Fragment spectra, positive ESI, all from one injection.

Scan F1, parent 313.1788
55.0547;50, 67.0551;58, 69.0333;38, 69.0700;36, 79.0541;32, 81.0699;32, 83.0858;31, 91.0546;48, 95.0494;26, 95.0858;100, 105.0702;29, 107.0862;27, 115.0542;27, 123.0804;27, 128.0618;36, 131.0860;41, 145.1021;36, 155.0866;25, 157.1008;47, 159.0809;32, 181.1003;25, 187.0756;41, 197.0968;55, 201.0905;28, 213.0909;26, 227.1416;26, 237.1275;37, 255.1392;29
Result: The ion is C20H25O3+. Confidence 1.00. Retention 507 s.
Peak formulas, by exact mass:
  55.0547 C4H7+
  67.0551 C5H7+
  69.0333 C4H5O+
  69.0700 C5H9+
  79.0541 C6H7+
  81.0699 C6H9+
  83.0858 C6H11+
  91.0546 C7H7+
  95.0494 C6H7O+
  95.0858 C7H11+
  105.0702 C8H9+
  107.0862 C8H11+
  115.0542 C9H7+ loss of C11H18O3
  123.0804 C8H11O+ loss of C12H14O2
  128.0618 C10H8+•
  131.0860 C10H11+ loss of C10H14O3
  145.1021 C11H13+ loss of C9H12O3
  157.1008 C12H13+ loss of C8H12O3
  159.0809 C11H11O+ loss of C9H14O2
  181.1003 C14H13+ loss of C6H12O3
  187.0756 C12H11O2+ loss of C8H14O
  197.0968 C14H13O+ loss of C6H12O2
  201.0905 C13H13O2+ loss of C7H12O
  213.0909 C14H13O2+ loss of C6H12O
  237.1275 C17H17O+ loss of C3H8O2
  255.1392 C17H19O2+ loss of C3H6O

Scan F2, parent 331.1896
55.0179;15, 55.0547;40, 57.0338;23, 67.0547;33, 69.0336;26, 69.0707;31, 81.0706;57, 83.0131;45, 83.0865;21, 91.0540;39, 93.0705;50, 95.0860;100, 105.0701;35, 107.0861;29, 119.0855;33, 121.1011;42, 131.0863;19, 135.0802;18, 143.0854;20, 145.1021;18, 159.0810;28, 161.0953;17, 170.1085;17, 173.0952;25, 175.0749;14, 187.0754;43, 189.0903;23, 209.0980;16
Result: The ion is C20H27O4+. Confidence 1.00. Retention 508 s.
Peak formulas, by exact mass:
  55.0179 C3H3O+
  55.0547 C4H7+
  57.0338 C3H5O+
  67.0547 C5H7+
  69.0336 C4H5O+
  69.0707 C5H9+
  81.0706 C6H9+
  83.0131 C4H3O2+
  83.0865 C6H11+
  91.0540 C7H7+
  93.0705 C7H9+
  95.0860 C7H11+
  105.0701 C8H9+
  107.0861 C8H11+
  119.0855 C9H11+
  121.1011 C9H13+
  131.0863 C10H11+
  135.0802 C9H11O+ loss of C11H16O3
  143.0854 C11H11+ loss of C9H16O4
  145.1021 C11H13+ loss of C9H14O4
  159.0810 C11H11O+ loss of C9H16O3
  161.0953 C11H13O+ loss of C9H14O3
  170.1085 C13H14+•
  173.0952 C12H13O+ loss of C8H14O3
  175.0749 C11H11O2+ loss of C9H16O2
  187.0754 C12H11O2+ loss of C8H16O2
  189.0903 C12H13O2+ loss of C8H14O2

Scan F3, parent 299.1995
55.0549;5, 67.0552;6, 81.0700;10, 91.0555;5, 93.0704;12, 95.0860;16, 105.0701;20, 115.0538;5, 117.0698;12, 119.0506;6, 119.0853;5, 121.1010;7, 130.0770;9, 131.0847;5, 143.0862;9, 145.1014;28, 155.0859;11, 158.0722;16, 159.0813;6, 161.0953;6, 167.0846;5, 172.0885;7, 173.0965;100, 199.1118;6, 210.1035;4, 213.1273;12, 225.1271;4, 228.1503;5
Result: The ion is C20H27O2+. Confidence 0.99. Retention 507 s.
Peak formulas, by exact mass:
  55.0549 C4H7+
  67.0552 C5H7+
  81.0700 C6H9+
  93.0704 C7H9+
  95.0860 C7H11+
  105.0701 C8H9+ loss of C12H18O2
  115.0538 C9H7+ loss of C11H20O2
  117.0698 C9H9+ loss of C11H18O2
  119.0853 C9H11+ loss of C11H16O2
  121.1010 C9H13+ loss of C11H14O2
  131.0847 C10H11+ loss of C10H16O2
  143.0862 C11H11+ loss of C9H16O2
  145.1014 C11H13+ loss of C9H14O2
  155.0859 C12H11+ loss of C8H16O2
  158.0722 C11H10O+•
  159.0813 C11H11O+ loss of C9H16O
  161.0953 C11H13O+ loss of C9H14O
  173.0965 C12H13O+ loss of C8H14O
  199.1118 C14H15O+ loss of C6H12O
  213.1273 C15H17O+ loss of C5H10O
  225.1271 C16H17O+ loss of C4H10O

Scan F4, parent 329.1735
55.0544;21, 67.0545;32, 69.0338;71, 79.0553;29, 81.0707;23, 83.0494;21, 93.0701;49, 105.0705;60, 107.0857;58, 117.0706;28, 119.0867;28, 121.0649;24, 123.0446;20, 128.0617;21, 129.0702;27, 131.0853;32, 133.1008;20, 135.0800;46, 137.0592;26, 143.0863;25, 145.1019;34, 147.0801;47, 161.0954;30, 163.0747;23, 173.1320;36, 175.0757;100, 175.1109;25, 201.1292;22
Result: The ion is C20H25O4+. Confidence 1.00. Retention 508 s.
Peak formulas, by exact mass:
  55.0544 C4H7+
  67.0545 C5H7+
  69.0338 C4H5O+
  81.0707 C6H9+
  83.0494 C5H7O+
  93.0701 C7H9+
  105.0705 C8H9+
  107.0857 C8H11+
  117.0706 C9H9+
  121.0649 C8H9O+
  123.0446 C7H7O2+
  128.0617 C10H8+•
  129.0702 C10H9+
  131.0853 C10H11+ loss of C10H14O4
  133.1008 C10H13+ loss of C10H12O4
  135.0800 C9H11O+ loss of C11H14O3
  137.0592 C8H9O2+ loss of C12H16O2
  143.0863 C11H11+ loss of C9H14O4
  145.1019 C11H13+ loss of C9H12O4
  147.0801 C10H11O+ loss of C10H14O3
  161.0954 C11H13O+ loss of C9H12O3
  163.0747 C10H11O2+ loss of C10H14O2
  173.1320 C13H17+ loss of C7H8O4
  175.0757 C11H11O2+ loss of C9H14O2
  175.1109 C12H15O+ loss of C8H10O3

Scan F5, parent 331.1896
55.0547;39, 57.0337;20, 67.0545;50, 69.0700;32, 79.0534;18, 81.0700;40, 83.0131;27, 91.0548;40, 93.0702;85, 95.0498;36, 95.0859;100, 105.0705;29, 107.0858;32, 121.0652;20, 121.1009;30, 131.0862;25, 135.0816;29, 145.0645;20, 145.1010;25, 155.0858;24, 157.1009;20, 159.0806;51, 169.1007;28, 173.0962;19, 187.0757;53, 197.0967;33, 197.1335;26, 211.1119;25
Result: Ion C20H27O4+, likely [M+H]+ of C20H26O4; structure open. Confidence 0.83. Retention 507 s.
Peak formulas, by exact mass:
  55.0547 C4H7+
  57.0337 C3H5O+
  67.0545 C5H7+
  69.0700 C5H9+
  79.0534 C6H7+
  81.0700 C6H9+
  83.0131 C4H3O2+
  91.0548 C7H7+
  93.0702 C7H9+
  95.0498 C6H7O+
  95.0859 C7H11+
  105.0705 C8H9+
  107.0858 C8H11+
  121.0652 C8H9O+
  121.1009 C9H13+
  131.0862 C10H11+
  145.0645 C10H9O+ loss of C10H18O3
  145.1010 C11H13+ loss of C9H14O4
  155.0858 C12H11+ loss of C8H16O4
  157.1009 C12H13+ loss of C8H14O4
  159.0806 C11H11O+ loss of C9H16O3
  169.1007 C13H13+ loss of C7H14O4
  173.0962 C12H13O+ loss of C8H14O3
  187.0757 C12H11O2+ loss of C8H16O2
  197.0967 C14H13O+ loss of C6H14O3
  197.1335 C15H17+ loss of C5H10O4
  211.1119 C15H15O+ loss of C5H12O3

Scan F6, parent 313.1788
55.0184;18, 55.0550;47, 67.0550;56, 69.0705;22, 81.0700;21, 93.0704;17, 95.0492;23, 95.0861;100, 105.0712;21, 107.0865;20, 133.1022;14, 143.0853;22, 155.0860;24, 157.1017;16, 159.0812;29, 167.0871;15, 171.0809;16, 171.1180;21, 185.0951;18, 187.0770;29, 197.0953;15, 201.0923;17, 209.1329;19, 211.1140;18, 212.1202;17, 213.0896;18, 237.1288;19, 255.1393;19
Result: The ion is C20H25O3+. Confidence 1.00. Retention 508 s.
Peak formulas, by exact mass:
  55.0184 C3H3O+
  55.0550 C4H7+
  67.0550 C5H7+
  69.0705 C5H9+
  81.0700 C6H9+
  93.0704 C7H9+
  95.0492 C6H7O+
  95.0861 C7H11+
  107.0865 C8H11+
  133.1022 C10H13+ loss of C10H12O3
  143.0853 C11H11+ loss of C9H14O3
  155.0860 C12H11+ loss of C8H14O3
  157.1017 C12H13+ loss of C8H12O3
  159.0812 C11H11O+ loss of C9H14O2
  171.0809 C12H11O+ loss of C8H14O2
  197.0953 C14H13O+ loss of C6H12O2
  209.1329 C16H17+ loss of C4H8O3
  212.1202 C15H16O+•

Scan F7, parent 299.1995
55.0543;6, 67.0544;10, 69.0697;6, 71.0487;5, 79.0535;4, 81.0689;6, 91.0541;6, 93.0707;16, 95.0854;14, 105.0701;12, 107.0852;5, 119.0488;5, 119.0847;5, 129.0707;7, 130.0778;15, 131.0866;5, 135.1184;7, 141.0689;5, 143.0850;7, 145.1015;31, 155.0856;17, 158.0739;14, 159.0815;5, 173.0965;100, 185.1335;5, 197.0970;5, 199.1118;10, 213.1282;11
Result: The ion is C20H27O2+. Confidence 0.99. Retention 508 s.
Peak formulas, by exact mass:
  55.0543 C4H7+
  67.0544 C5H7+
  69.0697 C5H9+
  71.0487 C4H7O+
  79.0535 C6H7+
  81.0689 C6H9+
  91.0541 C7H7+
  93.0707 C7H9+
  95.0854 C7H11+
  105.0701 C8H9+ loss of C12H18O2
  107.0852 C8H11+ loss of C12H16O2
  119.0488 C8H7O+ loss of C12H20O
  119.0847 C9H11+ loss of C11H16O2
  129.0707 C10H9+ loss of C10H18O2
  130.0778 C10H10+•
  131.0866 C10H11+ loss of C10H16O2
  143.0850 C11H11+ loss of C9H16O2
  145.1015 C11H13+ loss of C9H14O2
  155.0856 C12H11+ loss of C8H16O2
  173.0965 C12H13O+ loss of C8H14O
  185.1335 C14H17+ loss of C6H10O2
  197.0970 C14H13O+ loss of C6H14O
  199.1118 C14H15O+ loss of C6H12O
  213.1282 C15H17O+ loss of C5H10O

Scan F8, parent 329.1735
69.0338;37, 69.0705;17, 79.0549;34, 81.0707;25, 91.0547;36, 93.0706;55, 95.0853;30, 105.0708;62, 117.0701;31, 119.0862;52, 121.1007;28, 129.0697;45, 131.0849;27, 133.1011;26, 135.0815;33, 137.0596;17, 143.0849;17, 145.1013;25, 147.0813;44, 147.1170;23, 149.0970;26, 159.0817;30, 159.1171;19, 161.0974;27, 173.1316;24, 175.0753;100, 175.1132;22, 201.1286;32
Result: The ion is C20H25O4+. Confidence 1.00. Retention 509 s.
Peak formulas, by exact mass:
  69.0338 C4H5O+
  69.0705 C5H9+
  79.0549 C6H7+
  81.0707 C6H9+
  91.0547 C7H7+
  93.0706 C7H9+
  95.0853 C7H11+
  105.0708 C8H9+
  117.0701 C9H9+
  119.0862 C9H11+
  121.1007 C9H13+
  129.0697 C10H9+
  131.0849 C10H11+ loss of C10H14O4
  133.1011 C10H13+ loss of C10H12O4
  135.0815 C9H11O+ loss of C11H14O3
  137.0596 C8H9O2+ loss of C12H16O2
  143.0849 C11H11+ loss of C9H14O4
  145.1013 C11H13+ loss of C9H12O4
  147.0813 C10H11O+ loss of C10H14O3
  147.1170 C11H15+ loss of C9H10O4
  149.0970 C10H13O+ loss of C10H12O3
  159.1171 C12H15+ loss of C8H10O4
  173.1316 C13H17+ loss of C7H8O4
  175.0753 C11H11O2+ loss of C9H14O2

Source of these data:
Organism: Sandwithia guyanensis
Acquired on: 6520 Quadrupole Time-of-Flight LC/MS
Preparation in this study: Bark extract fractionated chromatographically; fractions analysed by LC-MS/MS in positive mode on an Agilent 6520 QTOF.
Material: bark
Fraction: F9
Title: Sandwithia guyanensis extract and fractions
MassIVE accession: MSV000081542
